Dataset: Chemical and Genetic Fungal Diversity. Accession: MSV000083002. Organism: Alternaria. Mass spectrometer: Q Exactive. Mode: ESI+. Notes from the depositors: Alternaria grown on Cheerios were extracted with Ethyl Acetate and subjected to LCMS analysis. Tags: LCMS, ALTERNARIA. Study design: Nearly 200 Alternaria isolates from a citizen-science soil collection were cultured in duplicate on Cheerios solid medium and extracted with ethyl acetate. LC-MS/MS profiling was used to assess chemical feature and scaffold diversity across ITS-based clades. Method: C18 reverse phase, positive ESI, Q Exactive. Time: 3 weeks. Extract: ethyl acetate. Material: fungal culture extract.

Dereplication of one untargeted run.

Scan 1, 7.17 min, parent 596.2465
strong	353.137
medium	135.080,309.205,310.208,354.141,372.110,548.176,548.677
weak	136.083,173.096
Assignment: Unassigned.

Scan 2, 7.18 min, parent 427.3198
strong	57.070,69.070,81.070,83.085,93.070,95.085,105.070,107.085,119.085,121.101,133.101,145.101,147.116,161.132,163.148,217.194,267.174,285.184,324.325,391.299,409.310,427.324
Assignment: No annotation.

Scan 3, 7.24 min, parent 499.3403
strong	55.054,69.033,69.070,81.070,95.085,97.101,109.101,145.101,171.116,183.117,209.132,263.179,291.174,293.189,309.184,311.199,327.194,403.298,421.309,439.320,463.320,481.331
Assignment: Ion formula C31H47O5+; adduct and structure open. (p = 0.99).
Peaks:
m/z 55.054 C4H7+
m/z 69.033 C4H5O+
m/z 69.070 C5H9+
m/z 81.070 C6H9+
m/z 95.085 C7H11+
m/z 97.101 C7H13+
m/z 109.101 C8H13+
m/z 145.101 C11H13+
m/z 171.116 C13H15+
m/z 183.117 C14H15+
m/z 209.132 C16H17+
m/z 263.179 C20H23+
m/z 293.189 C21H25O+
m/z 309.184 C21H25O2+
m/z 311.199 C21H27O2+
m/z 327.194 C21H27O3+
m/z 403.298 C29H39O+ (C2H8O4 lost)
m/z 421.309 C29H41O2+ (C2H6O3 lost)
m/z 439.320 C29H43O3+ (C2H4O2 lost)
m/z 463.320 C31H43O3+ (2 H2O lost)
m/z 481.331 C31H45O4+ (H2O lost)

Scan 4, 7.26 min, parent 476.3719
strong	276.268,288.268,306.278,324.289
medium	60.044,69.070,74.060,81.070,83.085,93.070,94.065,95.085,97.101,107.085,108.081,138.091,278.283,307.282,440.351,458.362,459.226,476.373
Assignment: Ion formula probably C29H50NO4+. (p = 0.84).
Peaks:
m/z 60.044 C2H6NO+
m/z 69.070 C5H9+
m/z 74.060 C3H8NO+
m/z 81.070 C6H9+
m/z 83.085 C6H11+
m/z 93.070 C7H9+
m/z 94.065 C6H8N+
m/z 95.085 C7H11+
m/z 97.101 C7H13+
m/z 107.085 C8H11+
m/z 108.081 C7H10N+
m/z 138.091 C8H12NO+
m/z 276.268 C19H34N+
m/z 278.283 C19H36N+
m/z 288.268 C20H34N+
m/z 306.278 C20H36NO+
m/z 324.289 C20H38NO2+
m/z 440.351 C29H46NO2+ (2 H2O lost)
m/z 458.362 C29H48NO3+ (H2O lost)
m/z 476.373 C29H50NO4+ (precursor)

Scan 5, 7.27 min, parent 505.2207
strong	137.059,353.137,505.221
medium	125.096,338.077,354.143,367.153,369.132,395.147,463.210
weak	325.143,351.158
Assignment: Ion formula probably C30H33O7+. (p = 0.60).
Peaks:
m/z 125.096 C8H13O+
m/z 137.059 C8H9O2+
m/z 325.143 C20H21O4+
m/z 351.158 C22H23O4+
m/z 353.137 C21H21O5+
m/z 367.153 C22H23O5+
m/z 369.132 C21H21O6+
m/z 395.147 C23H23O6+
m/z 463.210 C28H31O6+ (C2H2O lost)
m/z 505.221 C30H33O7+ (precursor)

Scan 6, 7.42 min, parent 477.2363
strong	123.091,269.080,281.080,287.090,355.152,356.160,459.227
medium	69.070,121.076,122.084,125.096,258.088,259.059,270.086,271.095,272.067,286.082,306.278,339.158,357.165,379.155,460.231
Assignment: The ion is best explained as C28H33N2O5+.
Peaks:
m/z 69.070 C5H9+
m/z 121.076 C7H9N2+
m/z 122.084 C7H10N2+•
m/z 123.091 C7H11N2+
m/z 259.059 C14H11O5+
m/z 269.080 C16H13O4+
m/z 271.095 C16H15O4+
m/z 281.080 C17H13O4+
m/z 286.082 C16H14O5+•
m/z 287.090 C16H15O5+
m/z 339.158 C21H23O4+
m/z 355.152 C21H23O5+
m/z 356.160 C21H24O5+•
m/z 459.227 C28H31N2O4+ (H2O lost)

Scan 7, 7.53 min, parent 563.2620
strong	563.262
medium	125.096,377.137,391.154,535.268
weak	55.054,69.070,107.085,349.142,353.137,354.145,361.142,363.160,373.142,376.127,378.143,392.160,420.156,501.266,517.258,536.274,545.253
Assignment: Ion formula probably C33H39O8+. (p = 0.81).
Peaks:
m/z 55.054 C4H7+
m/z 69.070 C5H9+
m/z 107.085 C8H11+
m/z 125.096 C8H13O+
m/z 349.142 C22H21O4+
m/z 353.137 C21H21O5+
m/z 354.145 C21H22O5+•
m/z 361.142 C23H21O4+
m/z 373.142 C24H21O4+
m/z 377.137 C23H21O5+
m/z 391.154 C24H23O5+
m/z 420.156 C25H24O6+•
m/z 517.258 C32H37O6+ (CH2O2 lost)
m/z 535.268 C32H39O7+ (CO lost)
m/z 545.253 C33H37O7+ (H2O lost)
m/z 563.262 C33H39O8+ (precursor)

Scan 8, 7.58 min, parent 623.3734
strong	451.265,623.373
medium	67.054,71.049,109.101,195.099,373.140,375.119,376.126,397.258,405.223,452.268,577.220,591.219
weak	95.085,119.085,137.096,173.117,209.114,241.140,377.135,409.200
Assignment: Ion C32H56NaO10+, likely [M+Na]+ of C32H56O10; structure open. (p = 0.91).
Peaks:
m/z 67.054 C5H7+
m/z 71.049 C4H7O+
m/z 95.085 C7H11+
m/z 109.101 C8H13+
m/z 119.085 C9H11+
m/z 137.096 C9H13O+
m/z 173.117 C9H17O3+
m/z 195.099 C9H16NaO3+
m/z 209.114 C10H18NaO3+
m/z 241.140 C11H22NaO4+
m/z 397.258 C22H37O6+
m/z 405.223 C21H34NaO6+
m/z 451.265 C23H40NaO7+
m/z 623.373 C32H56NaO10+ (precursor)

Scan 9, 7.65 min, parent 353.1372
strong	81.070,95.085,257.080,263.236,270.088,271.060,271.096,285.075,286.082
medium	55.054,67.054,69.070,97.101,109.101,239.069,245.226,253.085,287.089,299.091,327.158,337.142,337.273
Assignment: Ion formula probably C21H21O5+. (p = 0.84).
Peaks:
m/z 55.054 C4H7+
m/z 67.054 C5H7+
m/z 69.070 C5H9+
m/z 81.070 C6H9+
m/z 95.085 C7H11+
m/z 97.101 C7H13+
m/z 109.101 C8H13+
m/z 239.069 C15H11O3+
m/z 253.085 C16H13O3+
m/z 257.080 C15H13O4+ (C6H8O lost)
m/z 270.088 C16H14O4+•
m/z 271.060 C15H11O5+ (C6H10 lost)
m/z 271.096 C16H15O4+ (C5H6O lost)
m/z 285.075 C16H13O5+ (C5H8 lost)
m/z 286.082 C16H14O5+•
m/z 299.091 C17H15O5+ (C4H6 lost)

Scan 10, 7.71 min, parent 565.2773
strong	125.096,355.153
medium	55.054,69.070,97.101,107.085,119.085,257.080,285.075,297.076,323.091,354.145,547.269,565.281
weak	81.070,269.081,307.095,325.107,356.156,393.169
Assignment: Ion formula probably C33H41O8+. (p = 0.84).
Peaks:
m/z 55.054 C4H7+
m/z 69.070 C5H9+
m/z 81.070 C6H9+
m/z 97.101 C7H13+
m/z 107.085 C8H11+
m/z 119.085 C9H11+
m/z 125.096 C8H13O+
m/z 257.080 C15H13O4+
m/z 269.081 C16H13O4+
m/z 285.075 C16H13O5+
m/z 297.076 C17H13O5+
m/z 307.095 C19H15O4+
m/z 323.091 C19H15O5+
m/z 325.107 C19H17O5+
m/z 354.145 C21H22O5+•
m/z 355.153 C21H23O5+
m/z 393.169 C24H25O5+
m/z 547.269 C33H39O7+ (H2O lost)
m/z 565.281 C33H41O8+ (precursor)

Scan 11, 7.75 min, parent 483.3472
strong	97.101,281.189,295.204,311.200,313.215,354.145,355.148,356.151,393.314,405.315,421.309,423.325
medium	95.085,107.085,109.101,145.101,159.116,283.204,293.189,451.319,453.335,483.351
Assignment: Ion formula C31H47O4+; adduct and structure open. (p = 0.95).
Peaks:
m/z 95.085 C7H11+
m/z 97.101 C7H13+
m/z 107.085 C8H11+
m/z 109.101 C8H13+
m/z 145.101 C11H13+
m/z 159.116 C12H15+
m/z 281.189 C20H25O+
m/z 283.204 C20H27O+
m/z 293.189 C21H25O+
m/z 295.204 C21H27O+
m/z 311.200 C21H27O2+
m/z 313.215 C21H29O2+
m/z 393.314 C28H41O+ (C3H6O3 lost)
m/z 405.315 C29H41O+ (C2H6O3 lost)
m/z 421.309 C29H41O2+ (C2H6O2 lost)
m/z 423.325 C29H43O2+ (C2H4O2 lost)
m/z 451.319 C30H43O3+ (CH4O lost)
m/z 453.335 C30H45O3+ (CH2O lost)
m/z 483.351 C31H47O4+ (precursor)

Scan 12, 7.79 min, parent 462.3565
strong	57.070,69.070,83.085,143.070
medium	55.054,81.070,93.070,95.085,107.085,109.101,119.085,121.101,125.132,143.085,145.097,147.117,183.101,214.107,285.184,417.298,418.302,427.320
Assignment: Ion C28H48NO4+, likely [M+NH4]+ of C28H44O4; structure open. (p = 0.99).
Peaks:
m/z 55.054 C4H7+
m/z 57.070 C4H9+
m/z 69.070 C5H9+
m/z 81.070 C6H9+
m/z 83.085 C6H11+
m/z 93.070 C7H9+
m/z 95.085 C7H11+
m/z 107.085 C8H11+
m/z 109.101 C8H13+
m/z 119.085 C9H11+
m/z 121.101 C9H13+
m/z 125.132 C9H17+
m/z 143.070 C7H11O3+
m/z 143.085 C11H11+
m/z 147.117 C11H15+
m/z 183.101 C10H15O3+
m/z 214.107 C10H16NO4+
m/z 417.298 C26H41O4+ (C2H7N lost)
m/z 427.320 C28H43O3+ (H2O + NH3 lost)
Possible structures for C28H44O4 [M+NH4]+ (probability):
3beta,5alpha,9alpha-trihydroxyergosta-7,22-dien-6-one, CC(C)C(C)C=CC(C)C1CCC2C3=CC(=O)C4(O)CC(O)CCC4(C)C3(O)CCC21C, p=0.26
CC(C)C(C)C=CC(C)C1CCC2C3=CC(O)C45CC(O)CCC4(C)C3(CCC21C)OO5, p=0.06
not listed, p=0.68

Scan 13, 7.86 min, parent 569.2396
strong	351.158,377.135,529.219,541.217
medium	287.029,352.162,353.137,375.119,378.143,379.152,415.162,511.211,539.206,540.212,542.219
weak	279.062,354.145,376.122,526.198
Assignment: Unknown.

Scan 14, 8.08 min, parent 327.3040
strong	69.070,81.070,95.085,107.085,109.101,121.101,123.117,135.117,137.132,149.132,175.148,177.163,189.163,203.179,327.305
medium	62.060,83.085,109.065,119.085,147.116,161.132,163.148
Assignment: Ion formula C24H39+; adduct and structure open. (p = 0.92).
Peaks:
m/z 69.070 C5H9+
m/z 81.070 C6H9+
m/z 83.085 C6H11+
m/z 95.085 C7H11+
m/z 107.085 C8H11+
m/z 109.101 C8H13+
m/z 119.085 C9H11+
m/z 121.101 C9H13+
m/z 123.117 C9H15+
m/z 135.117 C10H15+
m/z 137.132 C10H17+
m/z 147.116 C11H15+
m/z 149.132 C11H17+
m/z 161.132 C12H17+
m/z 163.148 C12H19+
m/z 175.148 C13H19+
m/z 177.163 C13H21+
m/z 189.163 C14H21+
m/z 203.179 C15H23+
m/z 327.305 C24H39+ (precursor)

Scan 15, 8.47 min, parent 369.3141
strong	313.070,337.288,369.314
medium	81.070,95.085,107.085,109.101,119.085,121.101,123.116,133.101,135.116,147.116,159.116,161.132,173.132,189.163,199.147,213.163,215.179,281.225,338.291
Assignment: Ion formula C26H41O+; adduct and structure open. (p = 0.97).
Peaks:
m/z 81.070 C6H9+
m/z 95.085 C7H11+
m/z 107.085 C8H11+
m/z 109.101 C8H13+
m/z 119.085 C9H11+
m/z 121.101 C9H13+
m/z 123.116 C9H15+
m/z 133.101 C10H13+
m/z 135.116 C10H15+
m/z 147.116 C11H15+
m/z 159.116 C12H15+
m/z 161.132 C12H17+
m/z 173.132 C13H17+
m/z 189.163 C14H21+
m/z 199.147 C15H19+
m/z 213.163 C16H21+
m/z 215.179 C16H23+
m/z 281.225 C21H29+ (C5H12O lost)
m/z 337.288 C25H37+ (CH4O lost)
m/z 369.314 C26H41O+ (precursor)

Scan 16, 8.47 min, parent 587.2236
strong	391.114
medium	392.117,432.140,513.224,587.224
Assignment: No confident match or formula.

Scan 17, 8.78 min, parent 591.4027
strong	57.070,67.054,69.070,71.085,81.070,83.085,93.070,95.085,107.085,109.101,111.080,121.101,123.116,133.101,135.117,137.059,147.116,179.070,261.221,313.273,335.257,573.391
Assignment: Ion formula probably C38H55O5+. (p = 0.75).
Peaks:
m/z 57.070 C4H9+
m/z 67.054 C5H7+
m/z 69.070 C5H9+
m/z 71.085 C5H11+
m/z 81.070 C6H9+
m/z 83.085 C6H11+
m/z 93.070 C7H9+
m/z 95.085 C7H11+
m/z 107.085 C8H11+
m/z 109.101 C8H13+
m/z 111.080 C7H11O+
m/z 121.101 C9H13+
m/z 123.116 C9H15+
m/z 133.101 C10H13+
m/z 135.117 C10H15+
m/z 137.059 C8H9O2+
m/z 147.116 C11H15+
m/z 179.070 C10H11O3+
m/z 261.221 C18H29O+
m/z 313.273 C19H37O3+
m/z 335.257 C21H35O3+
m/z 573.391 C38H53O4+ (H2O lost)

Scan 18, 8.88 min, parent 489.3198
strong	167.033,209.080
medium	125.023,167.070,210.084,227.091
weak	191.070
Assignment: Ion formula probably C29H45O6+. (p = 0.72).
Peaks:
m/z 125.023 C6H5O3+
m/z 167.033 C8H7O4+
m/z 167.070 C9H11O3+
m/z 191.070 C11H11O3+
m/z 209.080 C11H13O4+
m/z 227.091 C11H15O5+

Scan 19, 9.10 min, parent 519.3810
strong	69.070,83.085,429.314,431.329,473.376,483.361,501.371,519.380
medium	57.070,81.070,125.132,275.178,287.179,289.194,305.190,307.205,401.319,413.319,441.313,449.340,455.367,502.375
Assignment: Ion formula probably C35H51O3+. (p = 0.84).
Peaks:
m/z 57.070 C4H9+
m/z 69.070 C5H9+
m/z 81.070 C6H9+
m/z 83.085 C6H11+
m/z 125.132 C9H17+
m/z 275.178 C21H23+
m/z 287.179 C22H23+
m/z 289.194 C22H25+
m/z 305.190 C22H25O+
m/z 307.205 C22H27O+
m/z 401.319 C30H41+
m/z 413.319 C31H41+
m/z 429.314 C31H41O+ (C4H10O2 lost)
m/z 431.329 C31H43O+ (C4H8O2 lost)
m/z 441.313 C32H41O+ (C3H10O2 lost)
m/z 449.340 C31H45O2+ (C4H6O lost)
m/z 455.367 C34H47+ (CH2O2 + H2O lost)
m/z 473.376 C34H49O+ (CH2O2 lost)
m/z 483.361 C35H47O+ (2 H2O lost)
m/z 501.371 C35H49O2+ (H2O lost)
m/z 519.380 C35H51O3+ (precursor)

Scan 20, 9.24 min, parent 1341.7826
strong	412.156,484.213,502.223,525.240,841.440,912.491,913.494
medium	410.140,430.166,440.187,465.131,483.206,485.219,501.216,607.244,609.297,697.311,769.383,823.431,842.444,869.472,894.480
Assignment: Unassigned.
